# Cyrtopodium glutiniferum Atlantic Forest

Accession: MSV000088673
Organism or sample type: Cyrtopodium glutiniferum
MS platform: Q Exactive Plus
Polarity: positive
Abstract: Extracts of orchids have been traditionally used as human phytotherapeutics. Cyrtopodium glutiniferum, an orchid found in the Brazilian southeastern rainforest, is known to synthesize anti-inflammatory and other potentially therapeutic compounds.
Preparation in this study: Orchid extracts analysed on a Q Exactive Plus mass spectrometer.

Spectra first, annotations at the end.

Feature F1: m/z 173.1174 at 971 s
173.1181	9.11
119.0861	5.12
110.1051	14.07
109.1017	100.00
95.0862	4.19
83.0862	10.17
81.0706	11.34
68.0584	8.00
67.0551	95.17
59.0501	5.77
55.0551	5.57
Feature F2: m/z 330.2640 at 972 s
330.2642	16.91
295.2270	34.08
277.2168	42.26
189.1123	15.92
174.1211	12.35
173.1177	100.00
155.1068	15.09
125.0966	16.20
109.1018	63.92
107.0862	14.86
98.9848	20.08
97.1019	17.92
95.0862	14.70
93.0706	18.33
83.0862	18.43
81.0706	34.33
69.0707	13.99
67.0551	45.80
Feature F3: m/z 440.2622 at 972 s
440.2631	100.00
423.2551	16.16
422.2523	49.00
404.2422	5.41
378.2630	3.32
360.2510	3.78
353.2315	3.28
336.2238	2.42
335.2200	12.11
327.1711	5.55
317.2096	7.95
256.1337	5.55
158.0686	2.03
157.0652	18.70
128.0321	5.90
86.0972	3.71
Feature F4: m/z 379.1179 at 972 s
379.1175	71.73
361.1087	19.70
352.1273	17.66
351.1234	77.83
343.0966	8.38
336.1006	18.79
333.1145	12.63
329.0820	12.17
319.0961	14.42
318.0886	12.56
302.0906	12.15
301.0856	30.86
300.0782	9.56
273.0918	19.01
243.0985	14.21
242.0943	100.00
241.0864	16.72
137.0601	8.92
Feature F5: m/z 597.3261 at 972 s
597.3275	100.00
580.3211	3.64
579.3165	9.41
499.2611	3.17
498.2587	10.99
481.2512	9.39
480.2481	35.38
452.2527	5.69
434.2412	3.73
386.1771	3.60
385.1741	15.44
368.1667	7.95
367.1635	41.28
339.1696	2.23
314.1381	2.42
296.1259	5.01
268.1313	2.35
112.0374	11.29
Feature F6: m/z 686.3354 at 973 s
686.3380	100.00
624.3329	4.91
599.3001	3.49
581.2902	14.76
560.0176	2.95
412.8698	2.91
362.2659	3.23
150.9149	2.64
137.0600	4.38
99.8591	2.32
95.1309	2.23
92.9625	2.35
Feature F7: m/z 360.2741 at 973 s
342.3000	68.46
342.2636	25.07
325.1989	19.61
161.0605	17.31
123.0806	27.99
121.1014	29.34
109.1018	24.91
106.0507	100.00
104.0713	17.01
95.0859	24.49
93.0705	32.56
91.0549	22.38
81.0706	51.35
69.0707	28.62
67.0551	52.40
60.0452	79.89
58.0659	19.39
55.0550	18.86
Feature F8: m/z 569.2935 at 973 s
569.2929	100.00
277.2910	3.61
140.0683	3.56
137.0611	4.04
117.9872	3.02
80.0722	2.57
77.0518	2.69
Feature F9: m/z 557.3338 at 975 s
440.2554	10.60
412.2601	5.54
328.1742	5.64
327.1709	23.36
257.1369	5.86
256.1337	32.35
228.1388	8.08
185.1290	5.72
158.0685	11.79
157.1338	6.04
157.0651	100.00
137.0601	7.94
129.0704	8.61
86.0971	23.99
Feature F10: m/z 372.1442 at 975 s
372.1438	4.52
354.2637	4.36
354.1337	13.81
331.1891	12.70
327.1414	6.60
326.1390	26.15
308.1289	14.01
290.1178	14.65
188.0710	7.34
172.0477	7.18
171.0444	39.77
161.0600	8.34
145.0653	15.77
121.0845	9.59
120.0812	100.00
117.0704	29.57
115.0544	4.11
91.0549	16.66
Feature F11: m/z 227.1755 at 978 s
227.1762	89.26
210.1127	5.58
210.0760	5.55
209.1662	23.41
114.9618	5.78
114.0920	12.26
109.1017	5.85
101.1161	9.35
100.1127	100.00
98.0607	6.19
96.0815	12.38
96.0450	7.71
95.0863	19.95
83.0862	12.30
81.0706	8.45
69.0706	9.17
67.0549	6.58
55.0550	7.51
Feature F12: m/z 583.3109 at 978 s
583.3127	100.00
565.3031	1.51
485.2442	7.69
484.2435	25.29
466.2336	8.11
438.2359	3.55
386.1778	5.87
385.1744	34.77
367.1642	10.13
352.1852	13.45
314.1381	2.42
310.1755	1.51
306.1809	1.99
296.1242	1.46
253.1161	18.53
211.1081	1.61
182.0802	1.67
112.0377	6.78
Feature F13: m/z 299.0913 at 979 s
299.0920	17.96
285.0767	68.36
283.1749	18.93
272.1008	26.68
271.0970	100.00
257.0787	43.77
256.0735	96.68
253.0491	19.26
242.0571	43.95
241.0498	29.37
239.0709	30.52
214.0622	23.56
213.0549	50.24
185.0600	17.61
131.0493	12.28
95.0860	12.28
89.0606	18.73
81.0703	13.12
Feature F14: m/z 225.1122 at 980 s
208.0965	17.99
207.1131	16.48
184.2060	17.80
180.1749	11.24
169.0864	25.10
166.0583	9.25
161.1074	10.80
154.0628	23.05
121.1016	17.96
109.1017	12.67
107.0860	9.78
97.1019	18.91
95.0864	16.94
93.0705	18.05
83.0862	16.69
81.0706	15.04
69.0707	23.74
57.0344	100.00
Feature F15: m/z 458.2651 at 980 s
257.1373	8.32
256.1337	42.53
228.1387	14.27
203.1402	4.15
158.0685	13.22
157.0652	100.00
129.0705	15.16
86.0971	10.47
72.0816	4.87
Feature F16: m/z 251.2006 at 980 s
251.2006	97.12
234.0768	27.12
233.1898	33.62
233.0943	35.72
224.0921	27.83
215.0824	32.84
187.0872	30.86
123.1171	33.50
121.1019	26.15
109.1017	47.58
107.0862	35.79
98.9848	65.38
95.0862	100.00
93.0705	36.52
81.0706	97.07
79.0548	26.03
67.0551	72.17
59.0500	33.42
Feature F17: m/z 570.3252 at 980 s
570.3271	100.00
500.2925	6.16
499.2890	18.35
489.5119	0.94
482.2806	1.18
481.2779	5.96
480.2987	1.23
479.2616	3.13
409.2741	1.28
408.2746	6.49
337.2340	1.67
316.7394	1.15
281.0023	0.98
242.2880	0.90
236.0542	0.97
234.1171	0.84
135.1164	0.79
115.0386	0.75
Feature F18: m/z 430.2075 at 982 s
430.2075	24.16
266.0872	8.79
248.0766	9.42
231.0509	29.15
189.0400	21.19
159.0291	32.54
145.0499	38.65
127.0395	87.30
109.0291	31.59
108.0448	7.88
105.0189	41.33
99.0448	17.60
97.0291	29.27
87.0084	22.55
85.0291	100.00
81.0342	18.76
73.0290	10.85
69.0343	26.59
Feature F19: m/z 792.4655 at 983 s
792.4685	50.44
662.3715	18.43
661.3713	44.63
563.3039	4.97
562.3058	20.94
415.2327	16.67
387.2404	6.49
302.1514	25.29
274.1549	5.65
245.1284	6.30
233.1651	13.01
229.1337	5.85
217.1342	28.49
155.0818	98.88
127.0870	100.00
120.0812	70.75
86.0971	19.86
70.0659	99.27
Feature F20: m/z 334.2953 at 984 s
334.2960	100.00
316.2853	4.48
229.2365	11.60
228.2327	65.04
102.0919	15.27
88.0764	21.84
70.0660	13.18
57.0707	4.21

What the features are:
F1 (173.1174): C9H17O3+; most likely C9H16O3 as [M+H]+. No structure assigned.
Peaks: 55.0551 C4H7+ | 59.0501 C3H7O+ | 67.0551 C5H7+ | 81.0706 C6H9+ | 83.0862 C6H11+ | 95.0862 C7H11+ | 109.1017 C8H13+ | 119.0861 C9H11+ | 173.1181 precursor
Candidates for C9H16O3 [M+H]+, with the chance of each: FA 9:1+1O, O=CCCCCCCCC(=O)O, p=0.14 | other, p=0.86
F2 (330.2640): C18H36NO4+; most likely C18H32O4 as [M+NH4]+. No structure assigned.
Peaks: 67.0551 C5H7+ | 69.0707 C5H9+ | 81.0706 C6H9+ | 83.0862 C6H11+ | 93.0706 C7H9+ | 95.0862 C7H11+ | 97.1019 C7H13+ | 107.0862 C8H11+ | 109.1018 C8H13+ | 125.0966 C8H13O+ | 155.1068 C9H15O2+ | 173.1177 C9H17O3+ | 189.1123 C9H17O4+ | 277.2168 C18H29O2+ | 330.2642 precursor
F3 (440.2622): C21H39NNaO7+; most likely C21H39NO7 as [M+Na]+. No structure assigned.
Peaks: 86.0972 C5H12N+ | 128.0321 C3H7NNaO3+ | 157.0652 C11H9O+ | 317.2096 C18H30NaO3+ | 335.2200 C18H32NaO4+ | 353.2315 C18H34NaO5+ | 378.2630 C20H37NNaO4+ | 422.2523 C21H37NNaO6+ | 440.2631 precursor
F4 (379.1179): C22H19O6+; most likely C22H18O6 as [M+H]+. No structure assigned.
Peaks: 137.0601 C8H9O2+ | 241.0864 C15H13O3+ | 242.0943 C15H14O3+• | 273.0918 C19H13O2+ | 329.0820 C21H13O4+ | 333.1145 C21H17O4+ | 336.1006 C20H16O5+• | 351.1234 C21H19O5+ | 361.1087 C22H17O5+ | 379.1175 precursor
F5 (597.3261): C30H46N4NaO7+; most likely C30H46N4O7 as [M+Na]+. No structure assigned.
Peaks: 112.0374 C3H7NNaO2+ | 296.1259 C13H18N3O5+ | 314.1381 C16H21NNaO4+ | 339.1696 C18H24N2NaO3+ | 452.2527 C24H35N3NaO4+ | 480.2481 C25H35N3NaO5+ | 498.2587 C25H37N3NaO6+ | 579.3165 C30H44N4NaO6+ | 597.3275 precursor
F6 (686.3354): Unknown.
F7 (360.2741): C19H38NO5+; most likely C19H37NO5 as [M+H]+. No structure assigned.
Peaks: 55.0550 C4H7+ | 58.0659 C3H8N+ | 60.0452 C2H6NO+ | 67.0551 C5H7+ | 69.0707 C5H9+ | 81.0706 C6H9+ | 91.0549 C7H7+ | 93.0705 C7H9+ | 95.0859 C7H11+ | 104.0713 C4H10NO2+ | 106.0507 C3H8NO3+ | 109.1018 C8H13+ | 121.1014 C9H13+ | 123.0806 C8H11O+ | 161.0605 C10H9O2+
F8 (569.2935): Not annotated.
F9 (557.3338): C30H45N4O6+; most likely C30H44N4O6 as [M+H]+. No structure assigned.
Peaks: 86.0971 C5H12N+ | 129.0704 C10H9+ | 137.0601 C8H9O2+ | 157.0651 C11H9O+ | 157.1338 C8H17N2O+ | 185.1290 C9H17N2O2+ | 228.1388 C15H18NO+ | 256.1337 C16H18NO2+ | 327.1709 C19H23N2O3+ | 412.2601 C24H34N3O3+ | 440.2554 C25H34N3O4+
Candidates for C30H44N4O6 [M+H]+, with the chance of each: Turnagainolide B, CCC(C)C1NC(=O)C(C)NC(=O)C(C(C)C)NC(=O)CC(C=Cc2ccccc2)OC(=O)C(C(C)C)NC1=O, p=0.30 | CCC(C)C(NC(=O)C(C)NC(=O)C(NC(=O)C=CC=Cc1ccccc1)C(C)C)C(=O)NC(C(=O)O)C(C)C (in silico), p=0.08 | other, p=0.62
F10 (372.1442): C20H22NO6+; most likely C20H21NO6 as [M+H]+. No structure assigned.
Peaks: 91.0549 C7H7+ | 115.0544 C9H7+ | 117.0704 C9H9+ | 120.0812 C8H10N+ | 145.0653 C10H9O+ | 161.0600 C10H9O2+ | 171.0444 C11H7O2+ | 188.0710 C11H10NO2+ | 290.1178 C19H16NO2+ | 308.1289 C19H18NO3+ | 372.1438 precursor
F11 (227.1755): The ion is C12H23N2O2+.
Peaks: 55.0550 C4H7+ | 67.0549 C5H7+ | 69.0706 C5H9+ | 81.0706 C6H9+ | 83.0862 C6H11+ | 95.0863 C7H11+ | 96.0450 C5H6NO+ | 96.0815 C6H10N+ | 98.0607 C5H8NO+ | 100.1127 C6H14N+ | 109.1017 C8H13+ | 114.0920 C6H12NO+ | 209.1662 C12H21N2O+ | 227.1762 precursor
F12 (583.3109): C29H44N4NaO7+; most likely C29H44N4O7 as [M+Na]+. No structure assigned.
Peaks: 112.0377 C3H7NNaO2+ | 182.0802 C7H13NNaO3+ | 211.1081 C10H15N2O3+ | 306.1809 C14H25N3NaO3+ | 310.1755 C13H25N3NaO4+ | 314.1381 C16H21NNaO4+ | 352.1852 C15H27N3NaO5+ | 367.1642 C19H24N2NaO4+ | 438.2359 C20H35N2NaO7+• | 466.2336 C24H33N3NaO5+ | 484.2435 C24H35N3NaO6+ | 565.3031 C29H42N4NaO6+ | 583.3127 precursor
F13 (299.0913): The ion is C17H15O5+.
Peaks: 81.0703 C6H9+ | 131.0493 C9H7O+ | 185.0600 C12H9O2+ | 213.0549 C13H9O3+ | 239.0709 C15H11O3+ | 241.0498 C14H9O4+ | 256.0735 C15H12O4+• | 271.0970 C16H15O4+ | 285.0767 C16H13O5+ | 299.0920 precursor
F14 (225.1122): C12H17O4+; most likely C12H16O4 as [M+H]+. No structure assigned.
Peaks: 57.0344 C3H5O+ | 69.0707 C5H9+ | 81.0706 C6H9+ | 83.0862 C6H11+ | 93.0705 C7H9+ | 95.0864 C7H11+ | 97.1019 C7H13+ | 107.0860 C8H11+ | 109.1017 C8H13+ | 121.1016 C9H13+ | 154.0628 C8H10O3+• | 169.0864 C9H13O3+
F15 (458.2651): C25H36N3O5+; most likely C25H35N3O5 as [M+H]+. No structure assigned.
Peaks: 72.0816 C4H10N+ | 86.0971 C5H12N+ | 129.0705 C10H9+ | 157.0652 C11H9O+ | 203.1402 C9H19N2O3+ | 228.1387 C15H18NO+ | 256.1337 C16H18NO2+
F16 (251.2006): The ion is C16H27O2+.
Peaks: 59.0500 C3H7O+ | 67.0551 C5H7+ | 79.0548 C6H7+ | 81.0706 C6H9+ | 93.0705 C7H9+ | 95.0862 C7H11+ | 107.0862 C8H11+ | 109.1017 C8H13+ | 121.1019 C9H13+ | 123.1171 C9H15+ | 251.2006 precursor
F17 (570.3252): C27H49NNaO10+; most likely C27H49NO10 as [M+Na]+. No structure assigned.
Peaks: 115.0386 C5H7O3+ | 135.1164 C10H15+ | 236.0542 C9H11NNaO5+ | 408.2746 C21H39NNaO5+ | 480.2987 C26H42NO7+ | 481.2779 C24H42NaO8+ | 499.2890 C24H44NaO9+ | 570.3271 precursor
F18 (430.2075): C20H32NO9+; most likely C20H28O9 as [M+NH4]+. No structure assigned.
Peaks: 69.0343 C4H5O+ | 73.0290 C3H5O2+ | 81.0342 C5H5O+ | 85.0291 C4H5O2+ | 87.0084 C3H3O3+ | 97.0291 C5H5O2+ | 99.0448 C5H7O2+ | 105.0189 C3H5O4+ | 109.0291 C6H5O2+ | 127.0395 C6H7O3+ | 145.0499 C6H9O4+ | 159.0291 C6H7O5+ | 189.0400 C7H9O6+ | 231.0509 C9H11O7+ | 248.0766 C9H14NO7+ | 430.2075 precursor
F19 (792.4655): C42H62N7O8+; most likely C42H61N7O8 as [M+H]+. No structure assigned. Class: Polypeptides.
Peaks: 70.0659 C4H8N+ | 86.0971 C5H12N+ | 120.0812 C8H10N+ | 127.0870 C6H11N2O+ | 155.0818 C7H11N2O2+ | 217.1342 C13H17N2O+ | 229.1337 C14H17N2O+ | 233.1651 C14H21N2O+ | 302.1514 C16H20N3O3+ | 562.3058 C31H40N5O5+ | 563.3039 C34H43O7+ | 792.4685 precursor
F20 (334.2953): C18H40NO4+; most likely C18H39NO4 as [M+H]+. No structure assigned.
Peaks: 57.0707 C4H9+ | 70.0660 C4H8N+ | 88.0764 C4H10NO+ | 102.0919 C5H12NO+ | 228.2327 C14H30NO+ | 316.2853 C18H38NO3+ | 334.2960 precursor
Candidates for C18H39NO4 [M+H]+, with the chance of each: CCCCCCCCCCN(CCO)CCOCCOCCO (in silico), p=0.17 | other, p=0.83
